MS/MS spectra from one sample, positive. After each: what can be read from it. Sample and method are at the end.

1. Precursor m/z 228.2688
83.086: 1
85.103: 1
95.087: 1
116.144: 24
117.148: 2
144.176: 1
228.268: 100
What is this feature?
The ion is C15H34N+. Likely class: Organonitrogen compounds. Confidence 0.98. It comes off at 7.8 min.
Peaks: 228.268: precursor | 116.144: C7H18N+ (C8H16 lost)

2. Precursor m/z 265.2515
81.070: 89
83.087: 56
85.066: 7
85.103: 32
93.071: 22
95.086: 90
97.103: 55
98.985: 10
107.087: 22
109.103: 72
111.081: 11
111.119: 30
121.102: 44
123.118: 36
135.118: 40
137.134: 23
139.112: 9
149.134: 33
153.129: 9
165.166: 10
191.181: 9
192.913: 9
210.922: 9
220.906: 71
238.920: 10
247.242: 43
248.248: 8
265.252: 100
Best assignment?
Formula only (level 4): ion C18H33O+; adduct uncertain. It comes off at 7.9 min.
Peaks: 265.252: precursor | 247.242: C18H31+ (H2O lost) | 191.181: C14H23+ (C4H10O lost) | 165.166: C12H21+ (C6H12O lost) | 153.129: C10H17O+ (C8H16 lost) | 149.134: C11H17+ (C7H16O lost) | 139.112: C9H15O+ (C9H18 lost) | 137.134: C10H17+ (C8H16O lost) | 135.118: C10H15+ (C8H18O lost) | 123.118: C9H15+ (C9H18O lost) | 121.102: C9H13+ (C9H20O lost) | 111.119: C8H15+ (C10H18O lost) | 111.081: C7H11O+ (C11H22 lost) | 109.103: C8H13+ (C10H20O lost) | 107.087: C8H11+ (C10H22O lost) | 97.103: C7H13+ (C11H20O lost) | 95.086: C7H11+ (C11H22O lost) | 93.071: C7H9+ (C11H24O lost) | 85.103: C6H13+ (C12H20O lost) | 85.066: C5H9O+ (C13H24 lost) | 83.087: C6H11+ (C12H22O lost) | 81.070: C6H9+ (C12H24O lost)

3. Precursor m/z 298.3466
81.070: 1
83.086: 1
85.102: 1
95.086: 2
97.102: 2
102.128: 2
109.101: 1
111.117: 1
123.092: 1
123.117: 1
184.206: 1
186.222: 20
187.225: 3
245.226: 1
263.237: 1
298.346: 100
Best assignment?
The ion is C20H44N+. Likely class: Organonitrogen compounds. Confidence 0.97. It comes off at 7.9 min.
Peaks: 298.346: precursor | 186.222: C12H28N+ (C8H16 lost) | 102.128: C6H16N+ (C14H28 lost) | 97.102: C7H13+ | 85.102: C6H13+ | 83.086: C6H11+

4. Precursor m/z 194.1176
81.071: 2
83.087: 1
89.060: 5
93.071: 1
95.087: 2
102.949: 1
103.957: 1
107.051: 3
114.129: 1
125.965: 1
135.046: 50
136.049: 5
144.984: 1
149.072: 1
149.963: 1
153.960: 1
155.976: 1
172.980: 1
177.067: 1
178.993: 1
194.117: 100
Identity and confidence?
The ion is C11H16NO2+. Confidence 0.99. It comes off at 7.9 min.
Peaks: 194.117: precursor | 135.046: C8H7O2+ (C3H9N lost) | 107.051: C7H7O+ (C4H9NO lost)

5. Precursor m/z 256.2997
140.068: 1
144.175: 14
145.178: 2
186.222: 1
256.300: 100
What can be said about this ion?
The ion is C17H38N+. Likely class: Organonitrogen compounds. Confidence 1.00. It comes off at 7.9 min.
Peaks: 256.300: precursor | 186.222: C12H28N+ (C5H10 lost) | 144.175: C9H22N+ (C8H16 lost)

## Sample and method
Sample origin: Homo sapiens
Acquired on: Q Exactive
Study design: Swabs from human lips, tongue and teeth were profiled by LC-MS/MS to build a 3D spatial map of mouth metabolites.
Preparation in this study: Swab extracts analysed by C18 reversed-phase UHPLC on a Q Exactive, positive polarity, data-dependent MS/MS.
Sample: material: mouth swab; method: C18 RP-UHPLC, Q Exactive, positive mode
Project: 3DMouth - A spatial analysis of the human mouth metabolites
